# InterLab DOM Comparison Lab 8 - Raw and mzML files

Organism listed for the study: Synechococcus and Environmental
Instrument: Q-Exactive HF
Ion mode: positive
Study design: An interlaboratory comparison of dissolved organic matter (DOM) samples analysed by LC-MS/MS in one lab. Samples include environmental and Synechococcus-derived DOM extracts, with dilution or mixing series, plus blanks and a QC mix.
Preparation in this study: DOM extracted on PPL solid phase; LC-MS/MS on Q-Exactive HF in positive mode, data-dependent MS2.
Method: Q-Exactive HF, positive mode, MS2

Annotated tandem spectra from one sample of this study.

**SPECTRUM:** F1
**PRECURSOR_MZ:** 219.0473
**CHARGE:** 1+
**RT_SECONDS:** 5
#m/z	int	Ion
53.039	17	C4H5+
64.035	3
90.948	4
95.050	47	C6H7O+
105.045	14
123.962	3
135.912	3
141.000	77	C6H5O2S+
159.080	4	C11H11O+
159.117	4
168.866	3
172.952	14
177.967	17
187.039	4
190.963	5
195.969	5
195.978	5
201.127	6
219.047	100	precursor
Call: Diphenylsulfone, O=S(=O)(c1ccccc1)c1ccccc1 or a close isomer (C12H10O2S, [M+H]+). Class: Benzene and substituted derivatives.
Ranked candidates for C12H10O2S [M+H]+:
  Diphenylsulfone, O=S(=O)(c1ccccc1)c1ccccc1 46%
  something else 54%

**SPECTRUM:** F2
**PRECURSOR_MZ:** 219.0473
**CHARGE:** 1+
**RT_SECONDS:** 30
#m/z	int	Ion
53.039	13	C4H5+
55.018	3	C3H3O+
90.948	7
93.070	3
95.050	45	C6H7O+
105.045	15
141.000	76	C6H5O2S+
150.965	3
172.952	13
177.967	14
190.962	8
195.978	9
201.091	6
212.122	3
219.047	100	precursor
Call: Diphenylsulfone, O=S(=O)(c1ccccc1)c1ccccc1 or a close isomer (C12H10O2S, [M+H]+). Class: Benzene and substituted derivatives.
Ranked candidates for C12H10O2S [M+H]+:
  Diphenylsulfone, O=S(=O)(c1ccccc1)c1ccccc1 46%
  something else 54%

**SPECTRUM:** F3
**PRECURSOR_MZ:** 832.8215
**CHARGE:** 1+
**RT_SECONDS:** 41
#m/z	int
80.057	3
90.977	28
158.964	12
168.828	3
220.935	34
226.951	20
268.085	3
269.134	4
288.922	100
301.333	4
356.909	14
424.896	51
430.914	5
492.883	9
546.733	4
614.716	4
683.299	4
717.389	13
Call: No annotation.

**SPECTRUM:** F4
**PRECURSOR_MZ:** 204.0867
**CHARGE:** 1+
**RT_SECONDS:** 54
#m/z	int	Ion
60.045	5	C2H6NO+
81.034	2
84.045	14	C4H6NO+
96.045	7	C5H6NO+
97.029	5	C5H5O2+
98.061	9	C5H8NO+
109.029	3
113.060	2
114.063	2
120.081	3
126.055	44	C6H8NO2+
127.039	4
138.055	100	C7H8NO2+
142.094	2
144.066	38	C6H10NO3+
145.008	2
163.018	7
163.044	2
168.066	22	C8H10NO3+
181.029	5
186.076	14	C8H12NO4+
204.087	12	precursor
Call: Ion formula C8H14NO5+; adduct and structure open. Class: Organooxygen compounds.

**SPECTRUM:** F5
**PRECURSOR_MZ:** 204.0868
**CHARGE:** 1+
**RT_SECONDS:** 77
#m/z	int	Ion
60.045	7	C2H6NO+
84.045	10	C4H6NO+
84.960	4
86.097	3
96.045	6	C5H6NO+
97.029	4
98.060	10	C5H8NO+
99.045	5	C5H7O2+
104.035	5	C3H6NO3+
109.029	3
120.081	3
126.055	35	C6H8NO2+
127.039	5	C6H7O3+
133.105	4
138.055	100	C7H8NO2+
144.066	36	C6H10NO3+
144.958	4
162.076	5	C6H12NO4+
168.066	24	C8H10NO3+
180.984	5
186.076	15	C8H12NO4+
204.087	22	precursor
Call: Ion formula C8H14NO5+; adduct and structure open. Possibly formed in the source.

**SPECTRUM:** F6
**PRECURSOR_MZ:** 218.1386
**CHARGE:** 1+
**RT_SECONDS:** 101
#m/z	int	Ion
69.071	7	C5H9+
79.055	6	C6H7+
84.045	8	C4H6NO+
85.029	2
87.045	18	C4H7O2+
96.045	2
96.081	6	C6H10N+
97.065	5	C6H9O+
98.060	3
111.044	2
114.092	100	C6H12NO+
115.076	13	C6H11O2+
126.055	15
132.102	21	C6H14NO2+
138.055	13	C7H8NO2+
140.070	4	C7H10NO2+
141.055	2
158.081	7	C7H12NO3+
168.066	4
182.081	7
200.092	6
218.139	74	precursor
Call: Ion formula C10H20NO4+; adduct and structure open.

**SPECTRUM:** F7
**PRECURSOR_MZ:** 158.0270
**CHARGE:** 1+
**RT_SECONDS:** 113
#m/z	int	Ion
53.039	11	C4H5+
55.019	1	C3H3O+
60.045	1
77.039	10	C6H5+ phenyl
81.034	3	C5H5O+
95.050	100	C6H7O+
97.008	1
98.060	2
99.045	2
105.045	28
106.992	2
112.076	1
116.071	2
125.003	5
140.071	2
141.000	84	C6H5O2S+
158.027	1	precursor
Call: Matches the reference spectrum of Benzenesulfonamide. Formula C6H7NO2S, ion [M+H]+, structure N=S(=O)(O)c1ccccc1.

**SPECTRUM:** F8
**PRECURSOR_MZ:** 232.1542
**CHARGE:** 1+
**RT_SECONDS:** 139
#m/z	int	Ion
59.050	10	C3H7O+
69.071	2
79.055	5	C6H7+
96.081	6	C6H10N+
97.065	2
101.060	100	C5H9O2+
114.092	95	C6H12NO+
126.055	1
138.055	1
168.065	1
186.091	1
214.159	1
216.993	5
232.154	63	precursor
Call: Ion formula C11H22NO4+; adduct and structure open.

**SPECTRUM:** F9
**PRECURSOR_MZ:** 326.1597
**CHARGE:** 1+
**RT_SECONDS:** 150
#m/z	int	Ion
80.050	5	C5H6N+
88.040	16	C3H6NO2+
95.086	5	C7H11+
102.055	6	C4H8NO2+
126.055	5	C6H8NO2+
152.071	4	C8H10NO2+
161.096	6	C11H13O+
191.107	4	C12H15O2+
193.122	3	C12H17O2+
202.123	6	C13H16NO+
203.107	3	C13H15O2+
212.092	3	C10H14NO4+
216.047	3
220.133	8	C13H18NO2+
230.117	4	C14H16NO2+
248.128	7	C14H18NO3+
262.144	3	C15H20NO3+
266.139	34	C14H20NO4+
280.154	8	C15H22NO4+
308.131	2
308.149	5	C16H22NO5+
326.159	100	precursor
Call: Level 3: related to the [M+H]+ ion of 3-Pyrrolidineacetic acid, 2-carboxy-4-[(1Z,3E,5R)-5-carboxy-1-methyl-1,3-hexadien-1-yl]-, (2S,3S,4S)-, CC(=CC=CC(C)C(=O)O)C1CNC(C(=O)O)C1CC(=O)O, with +CH2 (+14.0157 Da). 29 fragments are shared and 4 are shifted. That gives C16H23NO6 ([M+H]+). Likely change: one more CH2 (methylated form or homolog). The scaffold is a hypothesis.

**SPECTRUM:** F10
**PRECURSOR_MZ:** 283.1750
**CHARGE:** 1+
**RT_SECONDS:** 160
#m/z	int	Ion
87.045	2	C4H7O2+
89.060	100	C4H9O2+ (piece *CCOCCO)
107.071	2
133.086	48	C6H13O3+ (piece *CCOCCOCCO)
151.096	1	C6H15O4+ (piece *OCCOCCOCCO)
177.112	12	C8H17O4+ (piece *CCOCCOCCOCCO)
195.123	3	C8H19O5+ (piece *OCCOCCOCCOCCO)
239.149	3	C10H23O6+
283.176	17	precursor
Call: [M+H]+, C12H26O7, OCCOCCOCCOCCOCCOCCO, Hexaethylene glycol [level 2]. Compound class: Organooxygen compounds.

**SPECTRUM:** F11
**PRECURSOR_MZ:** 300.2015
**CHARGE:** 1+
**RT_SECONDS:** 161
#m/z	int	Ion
87.045	2
89.060	100	C4H9O2+ (piece *CCOCCO)
107.071	2
133.086	58	C6H13O3+ (piece *CCOCCOCCO)
151.096	2
177.112	19
195.123	4
221.138	1
239.149	3
283.175	75	C12H27O7+
Call: C12H26O7, seen as [M+NH4]+; assigned to Hexaethylene glycol, OCCOCCOCCOCCOCCOCCO. Class: Organooxygen compounds.
Ranked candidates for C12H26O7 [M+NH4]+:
  Hexaethylene glycol, OCCOCCOCCOCCOCCOCCO 95%
  something else 5%

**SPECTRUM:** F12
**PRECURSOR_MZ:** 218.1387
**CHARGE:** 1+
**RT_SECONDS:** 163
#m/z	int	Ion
69.071	3
79.055	1
86.061	2
87.045	4	C4H7O2+
96.081	6	C6H10N+
97.065	1
114.092	100	C6H12NO+
115.076	2
132.102	21	C6H14NO2+
138.055	1
173.071	3
200.108	1
200.128	38	C10H18NO3+
218.139	24	precursor
Call: Ion formula C10H20NO4+; adduct and structure open.

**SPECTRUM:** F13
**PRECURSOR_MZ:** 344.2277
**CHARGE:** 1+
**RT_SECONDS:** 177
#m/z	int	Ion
87.045	3
89.060	100	C4H9O2+ (piece *CCOCCO)
107.071	1
133.086	67	C6H13O3+ (piece *CCOCCOCCO)
177.112	20	C8H17O4+ (piece *CCOCCOCCOCCO)
221.138	4
239.149	4	C10H23O6+ (piece *OCCOCCOCCOCCOCCO)
283.175	4
327.201	70	C14H31O8+
Call: C14H30O8, seen as [M+NH4]+; assigned to heptaethylene glycol, OCCOCCOCCOCCOCCOCCOCCO. Class: Organooxygen compounds.
Ranked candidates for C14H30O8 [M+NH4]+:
  heptaethylene glycol, OCCOCCOCCOCCOCCOCCOCCO 96%
  something else 4%

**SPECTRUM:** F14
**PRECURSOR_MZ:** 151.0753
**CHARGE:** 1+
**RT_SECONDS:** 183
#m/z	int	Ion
55.019	28	C3H3O+
67.055	8	C5H7+
79.055	22	C6H7+
81.070	14	C6H9+
87.005	10
89.060	9
91.055	14	C7H7+
95.050	15	C6H7O+
95.086	24	C7H11+
100.025	15
105.004	9
105.070	46	C8H9+
107.049	21	C7H7O+
107.086	9	C8H11+
109.065	45	C7H9O+
110.060	8
123.081	52	C8H11O+
124.076	23
128.019	47
133.065	32	C9H9O+
146.030	8
151.075	100	precursor
Call: Ion formula C9H11O2+; adduct and structure open.

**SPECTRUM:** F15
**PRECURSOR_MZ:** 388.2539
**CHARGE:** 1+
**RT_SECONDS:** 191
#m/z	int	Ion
73.065	1
87.045	4
89.060	100	C4H9O2+ (piece *CCOCCO)
107.071	2
130.086	1
131.070	2
133.086	68	C6H13O3+ (piece *CCOCCOCCO)
177.112	23	C8H17O4+ (piece *CCOCCOCCOCCO)
221.138	3
239.149	2
283.175	4	C12H27O7+ (piece *OCCOCCOCCOCCOCCOCCO)
327.201	4
371.227	55	C16H35O9+
388.251	3	precursor
Call: C16H34O9, seen as [M+NH4]+; assigned to Octaethylene glycol, OCCOCCOCCOCCOCCOCCOCCOCCO. Class: Organooxygen compounds.
Ranked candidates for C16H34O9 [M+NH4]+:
  Octaethylene glycol, OCCOCCOCCOCCOCCOCCOCCOCCO 92%
  something else 8%

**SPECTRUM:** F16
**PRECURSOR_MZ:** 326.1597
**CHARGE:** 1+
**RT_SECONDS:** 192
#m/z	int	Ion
88.040	9	C3H6NO2+
94.065	3	C6H8N+
95.086	6	C7H11+
126.055	2	C6H8NO2+
140.071	5	C7H10NO2+
166.086	3	C9H12NO2+
175.112	4	C12H15O+
186.076	3	C8H12NO4+
203.107	7	C13H15O2+
212.092	2	C10H14NO4+
216.138	3	C14H18NO+
234.112	3
234.149	4	C14H20NO2+
262.107	4
262.143	4
280.118	6
280.154	53	C15H22NO4+
290.101	3
308.076	2
308.113	11
308.149	7
326.160	100	precursor
Call: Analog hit: 3-Pyrrolidineacetic acid, 2-carboxy-4-[(1Z,3E,5R)-5-carboxy-1-methyl-1,3-hexadien-1-yl]-, (2S,3S,4S)- | CC(=CC=CC(C)C(=O)O)C1CNC(C(=O)O)C1CC(=O)O | [M+H]+ | delta +14.0157 | +CH2. 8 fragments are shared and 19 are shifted. That gives C16H23NO6 ([M+H]+). The scaffold is a hypothesis.

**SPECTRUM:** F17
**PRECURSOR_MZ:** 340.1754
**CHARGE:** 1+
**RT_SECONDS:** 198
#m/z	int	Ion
80.050	4	C5H6N+
88.040	31	C3H6NO2+
95.086	13	C7H11+
102.055	5	C4H8NO2+
161.096	5	C11H13O+
175.112	5	C12H15O+
191.107	5	C12H15O2+
193.122	4	C12H17O2+
202.123	8	C13H16NO+
203.107	6	C13H15O2+
220.133	4	C13H18NO2+
230.117	6	C14H16NO2+
234.149	4	C14H20NO2+
248.128	8	C14H18NO3+
262.144	5	C15H20NO3+
280.154	33	C15H22NO4+
304.190	5
308.149	4	C16H22NO5+
322.128	5
322.165	5	C17H24NO5+
322.201	7
340.175	100	precursor
Call: Ion C17H26NO6+, likely [M+H]+ of C17H25NO6; structure open. Class: Carboxylic acids and derivatives.

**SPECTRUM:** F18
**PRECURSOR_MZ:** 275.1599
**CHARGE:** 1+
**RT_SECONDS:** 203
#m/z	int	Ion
84.045	21	C4H6NO+
86.061	2	C4H8NO+
86.097	100	C5H12N+
130.050	10	C5H8NO3+
146.118	99	C7H16NO2+
152.107	1	C9H14NO+
184.133	4	C10H18NO2+
198.112	6	C10H16NO3+
212.128	9	C11H18NO3+
243.134	2	C11H19N2O4+
257.149	1	C12H21N2O4+
258.133	18	C12H20NO5+
275.160	25	precursor
Call: Level 3: related to the [M+H]+ ion of gamma-Glutamylleucine, CC(C)CC(NC(=O)CCC(N)C(=O)O)C(=O)O, with +CH2 (+14.0157 Da). 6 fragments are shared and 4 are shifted. Formula C12H22N2O5, [M+H]+. Probably one more CH2 (methylated form or homolog); the site is not known.

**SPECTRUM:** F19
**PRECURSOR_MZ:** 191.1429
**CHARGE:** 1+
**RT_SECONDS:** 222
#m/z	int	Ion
69.071	2
85.065	19	C5H9O+
91.055	3
93.070	3
105.070	17	C8H9+
105.963	5
107.086	4
109.065	3
119.086	11	C9H11+
121.065	3
121.101	3
131.086	5	C10H11+
133.101	100	C10H13+
135.080	43	C9H11O+
145.101	6	C11H13+
147.117	92	C11H15+
149.096	3
149.133	18	C11H17+
149.953	2
163.112	3
173.133	34	C13H17+
191.143	81	precursor
Call: Ion formula C13H19O+; adduct and structure open.

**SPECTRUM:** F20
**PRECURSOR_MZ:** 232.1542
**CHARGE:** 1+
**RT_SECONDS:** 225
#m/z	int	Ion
69.034	2
69.071	14	C5H9+
87.045	8	C4H7O2+
87.081	1
96.081	6	C6H10N+
97.065	4	C6H9O+
114.092	100	C6H12NO+
129.091	20	C7H13O2+
146.118	63	C7H16NO2+
200.128	18	C10H18NO3+
214.144	31	C11H20NO3+
217.171	3
232.154	48	precursor
Call: Ion formula C11H22NO4+; adduct and structure open. Class: Fatty Acyls.

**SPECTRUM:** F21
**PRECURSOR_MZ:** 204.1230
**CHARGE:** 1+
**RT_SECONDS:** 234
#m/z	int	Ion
79.055	3
81.070	9	C6H9+
83.050	1
95.086	9	C7H11+
101.024	2
105.070	3
123.081	65	C8H11O+
126.055	2
138.055	2
141.091	31	C8H13O2+
151.075	22	C9H11O2+
169.086	40	C9H13O3+
187.096	100	C9H15O4+
204.122	1	precursor
Call: Ion C9H18NO4+, likely [M+NH4]+ of C9H14O4; structure open.

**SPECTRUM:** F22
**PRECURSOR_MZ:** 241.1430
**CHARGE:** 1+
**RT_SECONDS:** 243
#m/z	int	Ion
93.070	16	C7H9+
95.086	68	C7H11+
107.086	14	C8H11+
111.044	14	C6H7O2+
113.096	100	C7H13O+
119.086	31	C9H11+
135.081	16	C9H11O+
135.117	27	C10H15+
163.075	19	C10H11O2+
163.112	14	C11H15O+
167.070	16	C9H11O3+
177.091	22	C11H13O2+
177.127	20	C12H17O+
181.086	35	C10H13O3+
195.102	31	C11H15O3+
205.086	14
205.122	28	C13H17O2+
215.990	30
216.003	13
223.096	30
223.133	24	C13H19O3+
241.143	41	precursor
Call: Ion C13H21O4+, likely [M+H]+ of C13H20O4; structure open.

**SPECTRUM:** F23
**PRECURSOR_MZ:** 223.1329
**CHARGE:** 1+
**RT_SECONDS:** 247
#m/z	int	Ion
95.050	6	C6H7O+
97.065	15	C6H9O+
107.086	6	C8H11+
109.065	36	C7H9O+
119.086	5	C9H11+
121.101	9	C9H13+
135.080	9	C9H11O+
135.117	16	C10H15+
145.101	9	C11H13+
149.096	9	C10H13O+
159.081	6	C11H11O+
159.117	11	C12H15+
163.075	10	C10H11O2+
163.112	23	C11H15O+
177.091	14	C11H13O2+
177.127	20	C12H17O+
181.086	5	C10H13O3+
187.112	9	C13H15O+
205.050	4
205.086	13
205.122	36	C13H17O2+
223.133	100	precursor
Call: Ion formula C13H19O3+; adduct and structure open. May be an in-source fragment of F22.

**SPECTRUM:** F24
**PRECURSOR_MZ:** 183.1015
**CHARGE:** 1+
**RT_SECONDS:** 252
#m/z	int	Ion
81.070	6	C6H9+
93.070	8	C7H9+
95.086	30	C7H11+
99.044	8	C5H7O2+
109.065	9	C7H9O+
109.102	8	C8H13+
113.964	25
118.968	7
119.086	14	C9H11+
121.101	10	C9H13+
123.081	64	C8H11O+
131.974	14
137.096	32	C9H13O+
141.091	55	C8H13O2+
141.959	8
141.983	6
147.080	17	C10H11O+
154.990	5
155.107	15	C9H15O2+
159.969	12
165.091	69	C10H13O2+
183.102	100	precursor
Call: Ion formula C10H15O3+; adduct and structure open.

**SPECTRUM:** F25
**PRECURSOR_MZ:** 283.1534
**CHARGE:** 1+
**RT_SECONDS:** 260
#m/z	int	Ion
99.044	54	C5H7O2+
109.065	20	C7H9O+
123.081	25	C8H11O+
125.060	17	C7H9O2+
163.075	16	C10H11O2+
165.091	22	C10H13O2+
177.091	23	C11H13O2+
179.107	15	C11H15O2+
183.102	18	C10H15O3+
191.107	20	C12H15O2+
205.086	25	C12H13O3+
205.122	24	C13H17O2+
219.102	36	C13H15O3+
219.138	17	C14H19O2+
223.096	16	C12H15O4+
229.122	17	C15H17O2+
237.112	31	C13H17O4+
247.097	18
247.132	44	C15H19O3+
265.107	37
265.143	100	C15H21O4+
283.153	22	precursor
Call: Ion C15H23O5+, likely [M+H]+ of C15H22O5; structure open.
Ranked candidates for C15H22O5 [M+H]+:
  CCC1C(=O)OC2OC3(C)CCC4CCCC1C42OO3 7%
  artemisinin, CC1CCC2C(C)C(=O)OC3OC4(C)CCC1C32OO4 6%
  CC(C=CC1(O)C2(C)COC1(C)CC(O)C2)=CC(=O)O 3%
  something else 84%
